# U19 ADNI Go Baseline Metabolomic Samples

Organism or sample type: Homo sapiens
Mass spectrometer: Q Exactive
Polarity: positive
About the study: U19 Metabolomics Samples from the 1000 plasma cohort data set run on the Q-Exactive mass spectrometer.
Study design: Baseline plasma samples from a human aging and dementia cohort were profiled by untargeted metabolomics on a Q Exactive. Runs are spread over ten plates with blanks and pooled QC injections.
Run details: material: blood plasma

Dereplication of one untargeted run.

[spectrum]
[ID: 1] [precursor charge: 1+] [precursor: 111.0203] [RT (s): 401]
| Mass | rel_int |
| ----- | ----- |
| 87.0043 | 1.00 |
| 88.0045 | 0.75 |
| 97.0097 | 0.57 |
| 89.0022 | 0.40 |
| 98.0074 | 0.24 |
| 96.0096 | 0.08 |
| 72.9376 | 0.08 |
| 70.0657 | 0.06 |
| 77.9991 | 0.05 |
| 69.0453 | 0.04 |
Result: Not annotated.

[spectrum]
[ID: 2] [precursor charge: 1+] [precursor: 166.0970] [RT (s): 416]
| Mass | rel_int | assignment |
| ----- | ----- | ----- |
| 124.0867 | 1.00 | C6H10N3+ (C2H2O lost) |
| 166.0970 | 0.39 | C8H12N3O+ (precursor) |
| 125.0707 | 0.15 | C6H9N2O+ (C2H3N lost) |
| 83.0607 | 0.11 | C4H7N2+ (C4H5NO lost) |
| 148.0867 | 0.09 | C8H10N3+ (H2O lost) |
| 125.0900 | 0.07 |  |
| 80.9482 | 0.05 |  |
| 107.0604 | 0.05 | C6H7N2+ (C2H5NO lost) |
| 149.0705 | 0.04 | C8H9N2O+ (NH3 lost) |
| 59.0610 | 0.04 | C2H7N2+ (C6H5NO lost) |
Result: Likely formula C8H11N3O ([M+H]+, ion C8H12N3O+).
Structure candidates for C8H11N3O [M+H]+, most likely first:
- N-(2,5-dimethylpyrimidin-4-yl)acetamide, CC(=O)Nc1nc(C)ncc1C (in silico) 0.09
- CC(=O)Nc1cnc(C)nc1C (in silico) 0.04
- CC(=O)Nc1nc(C)cnc1C (in silico) 0.04
- something else 0.83

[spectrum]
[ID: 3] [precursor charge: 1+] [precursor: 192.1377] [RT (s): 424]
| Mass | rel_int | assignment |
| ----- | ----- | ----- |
| 119.0490 | 1.00 | C8H7O+ (C4H11N lost) |
| 192.1376 | 0.87 | C12H18NO+ (precursor) |
| 135.0438 | 0.37 |  |
| 176.0817 | 0.11 |  |
| 58.0658 | 0.09 | C3H8N+ (C9H10O lost) |
| 105.0699 | 0.08 | C8H9+ (C4H9NO lost) |
| 177.2096 | 0.07 |  |
| 149.0591 | 0.07 |  |
| 80.0150 | 0.07 |  |
| 80.0868 | 0.06 |  |
Result: Composition C12H18NO+; not identified further.

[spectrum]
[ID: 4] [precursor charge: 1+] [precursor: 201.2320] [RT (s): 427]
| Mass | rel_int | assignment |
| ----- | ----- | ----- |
| 128.1432 | 1.00 | C8H18N+ (C4H11N lost) |
| 132.9694 | 0.13 |  |
| 129.1464 | 0.11 |  |
| 131.9739 | 0.11 |  |
| 114.9562 | 0.07 |  |
| 160.9640 | 0.06 |  |
| 159.9688 | 0.05 |  |
| 133.9745 | 0.04 |  |
| 115.9794 | 0.03 |  |
| 116.9746 | 0.03 |  |
Result: Likely formula C12H28N2 ([M+H]+, ion C12H29N2+).
Structure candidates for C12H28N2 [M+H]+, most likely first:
- N,N,N',N'-tetraethylbutane-1,4-diamine, CCN(CC)CCCCN(CC)CC 0.34
- something else 0.66

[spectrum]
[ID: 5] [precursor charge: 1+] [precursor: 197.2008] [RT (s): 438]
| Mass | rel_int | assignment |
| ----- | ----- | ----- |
| 128.1431 | 1.00 | C8H18N+ (C4H7N lost) |
| 170.1772 | 0.41 |  |
| 141.1382 | 0.30 | C8H17N2+ (C4H8 lost) |
| 158.1534 | 0.16 |  |
| 74.0968 | 0.12 | C4H12N+ (C8H13N lost) |
| 131.9740 | 0.10 |  |
| 90.9769 | 0.08 |  |
| 160.0738 | 0.05 |  |
| 171.1808 | 0.04 |  |
| 149.9843 | 0.04 |  |
Result: Composition C12H25N2+; not identified further.
